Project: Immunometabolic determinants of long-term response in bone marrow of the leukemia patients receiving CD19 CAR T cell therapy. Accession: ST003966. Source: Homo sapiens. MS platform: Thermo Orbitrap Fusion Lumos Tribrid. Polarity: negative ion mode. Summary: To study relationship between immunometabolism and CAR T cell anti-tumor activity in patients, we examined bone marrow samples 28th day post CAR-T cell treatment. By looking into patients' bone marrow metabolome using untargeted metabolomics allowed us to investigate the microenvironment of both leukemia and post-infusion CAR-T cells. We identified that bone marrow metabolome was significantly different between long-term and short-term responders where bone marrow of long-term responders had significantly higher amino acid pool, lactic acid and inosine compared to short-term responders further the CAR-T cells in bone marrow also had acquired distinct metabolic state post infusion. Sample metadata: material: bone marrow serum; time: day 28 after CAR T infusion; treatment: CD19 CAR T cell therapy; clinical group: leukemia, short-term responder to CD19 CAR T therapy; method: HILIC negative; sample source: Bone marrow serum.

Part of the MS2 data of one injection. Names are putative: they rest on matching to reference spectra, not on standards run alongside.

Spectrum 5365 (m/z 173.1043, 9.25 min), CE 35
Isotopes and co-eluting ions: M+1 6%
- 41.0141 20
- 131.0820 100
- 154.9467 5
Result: The ion is C6H13N4O2-. Confidence 1.00.
Annotated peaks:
  131.0820 C5H11N2O2-

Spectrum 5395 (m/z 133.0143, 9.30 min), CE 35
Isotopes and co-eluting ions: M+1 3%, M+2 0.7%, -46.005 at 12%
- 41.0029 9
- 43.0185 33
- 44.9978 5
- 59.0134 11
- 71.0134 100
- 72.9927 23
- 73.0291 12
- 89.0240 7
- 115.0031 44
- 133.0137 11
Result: C4H6O5, seen as [M-H]-. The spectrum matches Malic acid, O=C(O)CC(O)C(=O)O (MSI level 2).
Annotated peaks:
  41.0029 C2HO-
  43.0185 C2H3O-
  44.9978 CHO2-
  59.0134 C2H3O2- acetate or sugar cross-ring ion
  71.0134 C3H3O2-
  72.9927 C2HO3-
  89.0240 C3H5O3-
  115.0031 C4H3O4-
  133.0137 C4H5O5- precursor

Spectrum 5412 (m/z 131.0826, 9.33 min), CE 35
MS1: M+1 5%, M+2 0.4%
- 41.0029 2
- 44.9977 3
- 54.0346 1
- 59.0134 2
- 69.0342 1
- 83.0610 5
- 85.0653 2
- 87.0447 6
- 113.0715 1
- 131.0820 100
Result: The ion is C5H11N2O2-. Confidence 1.00.
Annotated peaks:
  41.0029 C2HO-
  44.9977 CHO2-
  54.0346 C3H4N-
  59.0134 C2H3O2-
  69.0342 C4H5O-
  83.0610 C4H7N2-
  87.0447 C4H7O2-
  113.0715 C5H9N2O-
  131.0820 C5H11N2O2- precursor

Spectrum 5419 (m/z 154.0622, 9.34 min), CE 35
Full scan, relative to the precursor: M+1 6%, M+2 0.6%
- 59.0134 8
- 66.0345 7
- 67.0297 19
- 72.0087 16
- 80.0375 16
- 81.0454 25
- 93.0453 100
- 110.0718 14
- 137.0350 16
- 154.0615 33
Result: C6H9N3O2, seen as [M-H]-. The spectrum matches histidine, NC(Cc1cnc[nH]1)C(=O)O (MSI level 2).
Annotated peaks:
  66.0345 C4H4N-
  67.0297 C3H3N2-
  72.0087 C2H2NO2-
  80.0375 C4H4N2-•
  81.0454 C4H5N2- from *Cc1cnc[nH]1
  93.0453 C5H5N2-
  110.0718 C5H8N3-
  137.0350 C6H5N2O2-
  154.0615 C6H8N3O2- precursor

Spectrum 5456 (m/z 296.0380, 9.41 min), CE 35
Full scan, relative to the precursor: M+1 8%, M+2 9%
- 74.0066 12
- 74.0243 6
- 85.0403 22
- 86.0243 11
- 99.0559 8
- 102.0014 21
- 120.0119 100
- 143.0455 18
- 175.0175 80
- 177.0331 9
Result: C8H15N3O5S2, [M-H]-: Cystinylglycine or an isomer (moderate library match). NC(CSSCC(N)C(=O)NCC(=O)O)C(=O)O.
Annotated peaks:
  74.0066 C2H4NS-
  85.0403 C3H5N2O-
  86.0243 C3H4NO2-
  102.0014 C3H4NOS-
  120.0119 C3H6NO2S-
  143.0455 C5H7N2O3-
  175.0175 C5H7N2O3S-
  177.0331 C5H9N2O3S-

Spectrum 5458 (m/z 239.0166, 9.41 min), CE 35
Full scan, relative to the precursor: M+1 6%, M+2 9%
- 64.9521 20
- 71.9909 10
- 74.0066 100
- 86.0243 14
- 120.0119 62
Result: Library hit: Cystine; C6H12N2O4S2; [M-H]-; NC(CSSCC(N)C(=O)O)C(=O)O.
Annotated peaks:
  64.9521 HS2-
  71.9909 C2H2NS-
  74.0066 C2H4NS-
  86.0243 C3H4NO2-
  120.0119 C3H6NO2S-

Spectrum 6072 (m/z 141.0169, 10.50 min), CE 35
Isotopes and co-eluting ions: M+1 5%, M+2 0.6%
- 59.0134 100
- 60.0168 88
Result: The ion is C4H6NaO4-. This ion alone may not settle the call. Confidence 0.91.
Annotated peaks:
  59.0134 C2H3O2-

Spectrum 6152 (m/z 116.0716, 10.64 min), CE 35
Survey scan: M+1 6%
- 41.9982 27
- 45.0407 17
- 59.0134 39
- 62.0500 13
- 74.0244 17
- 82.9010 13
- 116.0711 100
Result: Likely formula C5H11NO2 ([M-H]-, ion C5H10NO2-). Confidence 0.97.
Annotated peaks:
  41.9982 CNO-
  59.0134 C2H3O2-
  74.0244 C2H4NO2-
  116.0711 C5H10NO2- precursor

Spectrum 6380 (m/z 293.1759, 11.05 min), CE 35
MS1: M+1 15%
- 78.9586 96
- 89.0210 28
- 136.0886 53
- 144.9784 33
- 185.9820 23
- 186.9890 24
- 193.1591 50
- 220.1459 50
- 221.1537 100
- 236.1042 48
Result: Likely formula C17H26O4 ([M-H]-, ion C17H25O4-). Confidence 0.95.
Annotated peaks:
  136.0886 C9H12O-•
  193.1591 C13H21O-
  220.1459 C14H20O2-•
  221.1537 C14H21O2-
  236.1042 C13H16O4-•
Possible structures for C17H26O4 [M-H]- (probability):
  CC(C)(C)C1=CC(O)(CCC(=O)O)C=C(C(C)(C)C)C1=O 26%
  2-(3,5-ditert-butyl-4-hydroxyphenoxy)propanoic acid, CC(Oc1cc(C(C)(C)C)c(O)c(C(C)(C)C)c1)C(=O)O 3%
  not listed 71%

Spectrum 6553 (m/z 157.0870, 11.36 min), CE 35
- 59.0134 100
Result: Likely formula C8H14O3 ([M-H]-, ion C8H13O3-). Confidence 0.97.
Annotated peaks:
  59.0134 C2H3O2-
